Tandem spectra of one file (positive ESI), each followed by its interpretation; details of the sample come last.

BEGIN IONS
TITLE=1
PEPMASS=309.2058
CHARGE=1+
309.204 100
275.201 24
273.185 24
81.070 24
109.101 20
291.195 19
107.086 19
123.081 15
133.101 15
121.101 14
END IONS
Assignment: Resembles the [M+H-H2O]+ spectrum of FA 18:2;O3 (m/z 311.2217); the precursor differs by -H2. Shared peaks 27, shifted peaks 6. Ion formula C18H29O4+. The formula is firmer than the structure. tR 4.1 min.
Annotated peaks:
81.070 C6H9+
107.086 C8H11+
109.101 C8H13+
121.101 C9H13+
123.081 C8H11O+
133.101 C10H13+
273.185 C18H25O2+ (loss of 2 H2O)
291.195 C18H27O3+ (loss of H2O)
309.204 C18H29O4+ precursor

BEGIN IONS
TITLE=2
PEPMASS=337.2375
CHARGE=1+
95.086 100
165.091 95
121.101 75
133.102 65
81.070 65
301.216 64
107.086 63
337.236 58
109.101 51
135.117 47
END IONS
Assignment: Ion formula C20H33O4+; adduct and structure open. Confidence 1.00. tR 4.3 min.
Annotated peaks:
81.070 C6H9+
95.086 C7H11+
107.086 C8H11+
109.101 C8H13+
121.101 C9H13+
133.102 C10H13+
135.117 C10H15+
165.091 C10H13O2+
301.216 C20H29O2+ (loss of 2 H2O)
337.236 C20H33O4+ precursor

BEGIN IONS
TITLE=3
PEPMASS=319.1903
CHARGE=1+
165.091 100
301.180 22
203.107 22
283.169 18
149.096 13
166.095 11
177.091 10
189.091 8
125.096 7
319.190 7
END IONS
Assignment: Ion formula C19H27O4+; adduct and structure open. Confidence 1.00. tR 4.3 min.
Annotated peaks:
125.096 C8H13O+
149.096 C10H13O+
165.091 C10H13O2+
177.091 C11H13O2+
189.091 C12H13O2+
203.107 C13H15O2+
283.169 C19H23O2+ (loss of 2 H2O)
301.180 C19H25O3+ (loss of H2O)
319.190 C19H27O4+ precursor

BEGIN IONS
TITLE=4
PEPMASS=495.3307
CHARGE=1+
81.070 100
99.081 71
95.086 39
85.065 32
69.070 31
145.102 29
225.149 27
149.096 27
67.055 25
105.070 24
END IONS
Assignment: Ion formula C28H47O7+; adduct and structure open. Confidence 0.99. tR 4.1 min.
Annotated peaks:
67.055 C5H7+
69.070 C5H9+
81.070 C6H9+
85.065 C5H9O+
95.086 C7H11+
99.081 C6H11O+
105.070 C8H9+
145.102 C11H13+
149.096 C10H13O+
225.149 C13H21O3+
Possible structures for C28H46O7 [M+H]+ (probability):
Pladienolide A, CCC(O)C(C)C1OC1CC(C)C=CC=C(C)C1OC(=O)CC(O)CCC(C)(O)C(O)C=CC1C, p=0.10
CCC(O)C(C)C1OC1CC(C)C=CC=CC1OC(=O)C(C)C(O)CCC(C)(O)C(O)C=CC1C, p=0.07
CCC(O)C(C)C1OC1CC(C)(O)C=CC=C(C)C1OC(=O)CC(O)CCC(C)(O)CC=CC1C, p=0.04
CCC(O)C(C)C1OC1CC(C)C=CC=C(C)C1OC(=O)CC(O)CCC(C)(O)CCC(=O)C1C, p=0.03
something else, p=0.76

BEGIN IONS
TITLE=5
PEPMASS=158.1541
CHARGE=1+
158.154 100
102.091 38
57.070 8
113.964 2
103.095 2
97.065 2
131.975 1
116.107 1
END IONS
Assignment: C9H20NO+; most likely C9H19NO as [M+H]+. No structure assigned. Confidence 0.97. tR 4.1 min.
Annotated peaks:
57.070 C4H9+
102.091 C5H12NO+ (loss of C4H8)
158.154 C9H20NO+ precursor

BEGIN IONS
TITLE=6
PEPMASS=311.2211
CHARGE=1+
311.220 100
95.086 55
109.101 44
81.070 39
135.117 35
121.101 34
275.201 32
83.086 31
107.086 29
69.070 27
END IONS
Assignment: Unknown. tR 4.1 min.

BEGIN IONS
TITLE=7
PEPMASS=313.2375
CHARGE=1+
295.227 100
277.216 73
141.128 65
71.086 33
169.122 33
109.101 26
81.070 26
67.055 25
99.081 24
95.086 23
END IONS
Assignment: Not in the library, but it fragments like FA 18:2;O offset by +15.9949 = +O. 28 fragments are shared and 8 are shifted. Formula C18H32O4, [M+H]+. The link is tentative. tR 4.2 min.
Annotated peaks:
67.055 C5H7+
71.086 C5H11+
81.070 C6H9+
95.086 C7H11+
99.081 C6H11O+
109.101 C8H13+
169.122 C10H17O2+
277.216 C18H29O2+ (loss of 2 H2O)
295.227 C18H31O3+ (loss of H2O)

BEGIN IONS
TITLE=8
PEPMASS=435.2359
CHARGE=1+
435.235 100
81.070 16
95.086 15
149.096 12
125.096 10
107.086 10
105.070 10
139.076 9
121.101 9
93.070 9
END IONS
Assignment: Ion formula probably C22H36NaO7+. Confidence 0.82. tR 4.1 min.
Annotated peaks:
81.070 C6H9+
93.070 C7H9+
95.086 C7H11+
105.070 C8H9+
107.086 C8H11+
121.101 C9H13+
125.096 C8H13O+
139.076 C8H11O2+
149.096 C10H13O+
435.235 C22H36NaO7+ precursor

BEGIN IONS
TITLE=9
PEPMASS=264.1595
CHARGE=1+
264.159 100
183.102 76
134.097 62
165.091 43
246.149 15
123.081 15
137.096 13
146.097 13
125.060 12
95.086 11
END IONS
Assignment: Ion formula C15H22NO3+; adduct and structure open. Confidence 0.99. tR 4.2 min.
Annotated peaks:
95.086 C7H11+
123.081 C8H11O+
125.060 C7H9O2+
134.097 C9H12N+
137.096 C9H13O+
146.097 C10H12N+
165.091 C10H13O2+ (loss of C5H9NO)
183.102 C10H15O3+ (loss of C5H7N)
246.149 C15H20NO2+ (loss of H2O)
264.159 C15H22NO3+ precursor

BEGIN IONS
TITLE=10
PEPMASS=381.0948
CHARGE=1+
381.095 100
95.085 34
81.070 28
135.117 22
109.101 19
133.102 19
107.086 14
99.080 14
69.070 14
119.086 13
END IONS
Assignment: C19H18NaO7+; most likely C19H18O7 as [M+Na]+. No structure assigned. Likely class: Benzene and substituted derivatives. Another ion of the same compound would help confirm this. Confidence 0.92. tR 4.4 min.
Annotated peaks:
69.070 C5H9+
81.070 C6H9+
95.085 C7H11+
99.080 C6H11O+
107.086 C8H11+
109.101 C8H13+
119.086 C9H11+
133.102 C10H13+
381.095 C19H18NaO7+ precursor

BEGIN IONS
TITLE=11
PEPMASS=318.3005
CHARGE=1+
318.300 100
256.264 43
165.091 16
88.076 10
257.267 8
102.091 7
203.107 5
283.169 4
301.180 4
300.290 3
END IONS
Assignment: Ion formula C18H40NO3+; adduct and structure open. Confidence 0.96. tR 4.4 min.
Annotated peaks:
88.076 C4H10NO+
102.091 C5H12NO+
256.264 C16H34NO+ (loss of C2H6O2)
300.290 C18H38NO2+ (loss of H2O)
318.300 C18H40NO3+ precursor

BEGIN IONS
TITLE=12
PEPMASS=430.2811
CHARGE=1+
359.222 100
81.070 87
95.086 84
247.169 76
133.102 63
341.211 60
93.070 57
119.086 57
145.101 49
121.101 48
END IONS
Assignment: C22H40NO7+; most likely C22H36O7 as [M+NH4]+. No structure assigned. Confidence 0.92. tR 4.1 min.
Annotated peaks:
81.070 C6H9+
93.070 C7H9+
95.086 C7H11+
119.086 C9H11+
121.101 C9H13+
133.102 C10H13+
145.101 C11H13+
341.211 C22H29O3+ (loss of H11NO4)
359.222 C22H31O4+ (loss of H9NO3)

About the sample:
Organism or sample type: Homo sapiens
Instrument: Q Exactive
Study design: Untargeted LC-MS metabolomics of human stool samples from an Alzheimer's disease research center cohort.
Material: stool
Title: U19 Stanford ADRC Samples
Tags: metabolomics, stool samples
Repository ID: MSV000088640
